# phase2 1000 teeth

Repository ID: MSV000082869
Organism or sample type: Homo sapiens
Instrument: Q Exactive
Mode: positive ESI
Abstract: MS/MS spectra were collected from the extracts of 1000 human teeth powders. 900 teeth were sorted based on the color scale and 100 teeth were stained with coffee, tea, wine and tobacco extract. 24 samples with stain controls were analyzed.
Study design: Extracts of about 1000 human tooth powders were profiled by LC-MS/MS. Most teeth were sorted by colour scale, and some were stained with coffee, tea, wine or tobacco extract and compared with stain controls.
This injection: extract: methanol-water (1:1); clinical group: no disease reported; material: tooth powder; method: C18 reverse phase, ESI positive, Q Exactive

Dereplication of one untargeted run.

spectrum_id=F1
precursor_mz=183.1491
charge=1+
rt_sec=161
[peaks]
85.0647 <4%> <C5H9O+ (loss of C5H10N2)>
100.0755 <29%> <C5H10NO+ (loss of C5H9N)>
113.9636 <8%>
156.1382 <100%> <C9H18NO+ (loss of HCN)>
183.1491 <16%> <C10H19N2O+ precursor>
Assignment: Ion C10H19N2O+, likely [M+H]+ of C10H18N2O; structure open. (p = 0.95)

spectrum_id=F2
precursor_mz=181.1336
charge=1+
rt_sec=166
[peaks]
83.0493 <22%> <C5H7O+ (loss of C5H10N2)>
93.0698 <2%> <C7H9+ (loss of C3H8N2O)>
100.0757 <1%> <C5H10NO+ (loss of C5H7N)>
107.0857 <1%> <C8H11+ (loss of C2H6N2O)>
111.0555 <4%> <C5H7N2O+ (loss of C5H10)>
111.0916 <2%> <C6H11N2+ (loss of C4H6O)>
111.9684 <3%>
121.1012 <5%> <C9H13+ (loss of CH4N2O)>
122.0964 <1%> <C8H12N+ (loss of C2H5NO)>
123.0805 <1%> <C8H11O+ (loss of C2H6N2)>
125.0708 <2%> <C6H9N2O+ (loss of C4H8)>
135.1167 <1%>
136.1119 <2%> <C9H14N+ (loss of CH3NO)>
138.0790 <1%>
139.0864 <3%> <C7H11N2O+ (loss of C3H6)>
153.1022 <2%> <C8H13N2O+ (loss of C2H4)>
154.1226 <17%> <C9H16NO+ (loss of HCN)>
157.9736 <1%>
163.1118 <3%>
164.1072 <1%> <C10H14NO+ (loss of NH3)>
166.1100 <2%> <C9H14N2O+•>
181.1336 <100%> <C10H17N2O+ precursor>
Assignment: Ion C10H17N2O+, likely [M+H]+ of C10H16N2O; structure open. (p = 0.89)

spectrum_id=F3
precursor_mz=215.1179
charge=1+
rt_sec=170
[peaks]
109.0761 <13%> <C6H9N2+>
137.0710 <56%> <C7H9N2O+ (loss of C6H6)>
170.0962 <2%> <C12H12N+ (loss of CH3NO)>
215.1181 <100%> <C13H15N2O+ precursor>
Assignment: Ion C13H15N2O+, likely [M+H]+ of C13H14N2O; structure open. (p = 0.96).
Ranked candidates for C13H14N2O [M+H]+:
- Butrepyrazinone, Cc1nc(Cc2ccccc2)c(=O)[nH]c1C 0.36
- 6-benzyl-3,5-dimethyl-1H-pyrazin-2-one, Cc1nc(C)c(=O)[nH]c1Cc1ccccc1 0.04
- not listed 0.60

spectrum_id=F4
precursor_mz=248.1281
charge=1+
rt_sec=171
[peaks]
161.0598 <32%> <C10H9O2+ (loss of C4H9NO)>
163.0754 <7%> <C10H11O2+ (loss of C4H7NO)>
164.0707 <7%> <C9H10NO2+ (loss of C5H8O)>
189.0547 <40%> <C11H9O3+ (loss of C3H9N)>
203.1066 <100%> <C13H15O2+ (loss of CH3NO)>
206.0813 <31%> <C11H12NO3+ (loss of C3H6)>
206.1167 <7%> <C12H16NO2+ (loss of C2H2O)>
231.1017 <45%> <C14H15O3+ (loss of NH3)>
248.1277 <21%> <C14H18NO3+ precursor>
Assignment: The ion is C14H18NO3+. (p = 1.00)

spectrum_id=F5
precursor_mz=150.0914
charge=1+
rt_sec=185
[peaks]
79.0544 <1%> <C6H7+ (loss of C3H5NO)>
86.0257 <1%>
91.0542 <3%> <C7H7+ (loss of C2H5NO)>
94.0653 <2%> <C6H8N+ (loss of C3H4O)>
96.0808 <2%> <C6H10N+ (loss of C3H2O)>
105.0335 <6%> <C7H5O+ (loss of C2H7N)>
105.0699 <5%> <C8H9+ (loss of CH3NO)>
106.0373 <1%>
106.0649 <1%> <C7H8N+ (loss of C2H4O)>
107.0730 <7%> <C7H9N+•>
107.0856 <2%> <C8H11+ (loss of HNCO)>
108.0807 <3%> <C7H10N+ (loss of C2H2O)>
109.0649 <13%> <C7H9O+ (loss of C2H3N)>
120.0810 <2%> <C8H10N+ (loss of CH2O)>
121.0886 <2%> <C8H11N+•>
122.0190 <1%>
122.0601 <2%> <C7H8NO+ (loss of C2H4)>
122.0965 <15%> <C8H12N+ (loss of CO)>
132.0808 <2%> <C9H10N+ (loss of H2O)>
140.0708 <2%>
150.0915 <100%> <C9H12NO+ precursor>
Assignment: The ion is C9H12NO+. Class: Benzene and substituted derivatives. (p = 1.00)

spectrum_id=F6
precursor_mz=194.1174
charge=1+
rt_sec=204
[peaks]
106.0651 <13%> <C7H8N+ (loss of C4H8O2)>
107.0492 <3%> <C7H7O+ (loss of C4H9NO)>
135.0440 <47%> <C8H7O2+ (loss of C3H9N)>
194.1175 <100%> <C11H16NO2+ precursor>
Assignment: The ion is C11H16NO2+. (p = 1.00).
Ranked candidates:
- isoproterenol, CC(C)NCC(O)c1ccc(O)c(O)c1 as [M+H-H2O]+ 0.14
- 2-phenyl-2-(propan-2-ylamino)acetic acid, CC(C)NC(C(=O)O)c1ccccc1 as [M+H]+ 0.06
- (4-carboxyphenyl)methyl-trimethylazanium, C[N+](C)(C)Cc1ccc(C(=O)O)cc1 as [M]+ 0.05
- 2-phenyl-2-(propylamino)acetic acid, CCCNC(C(=O)O)c1ccccc1 as [M+H]+ 0.04
- not listed 0.71

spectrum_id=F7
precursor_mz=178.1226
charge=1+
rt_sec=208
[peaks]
88.0216 <3%>
91.0542 <3%> <C7H7+ (loss of C4H9NO)>
93.0701 <1%> <C7H9+ (loss of C4H7NO)>
94.0651 <1%> <C6H8N+ (loss of C5H8O)>
108.0809 <3%> <C7H10N+ (loss of C4H6O)>
119.0493 <10%> <C8H7O+ (loss of C3H9N)>
120.0806 <2%> <C8H10N+ (loss of C3H6O)>
121.0886 <16%> <C8H11N+•>
122.0605 <2%> <C7H8NO+ (loss of C4H8)>
122.0963 <2%> <C8H12N+ (loss of C3H4O)>
133.1011 <1%> <C10H13+ (loss of CH3NO)>
136.0758 <3%> <C8H10NO+ (loss of C3H6)>
136.1120 <11%> <C9H14N+ (loss of C2H2O)>
150.1276 <3%> <C10H16N+ (loss of CO)>
160.1122 <5%> <C11H14N+ (loss of H2O)>
161.0963 <1%> <C11H13O+ (loss of NH3)>
178.1225 <100%> <C11H16NO+ precursor>
Assignment: Ion C11H16NO+, likely [M+H]+ of C11H15NO; structure open. (p = 0.88)

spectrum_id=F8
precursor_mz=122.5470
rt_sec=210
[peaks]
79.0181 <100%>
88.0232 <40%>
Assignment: No confident match or formula.
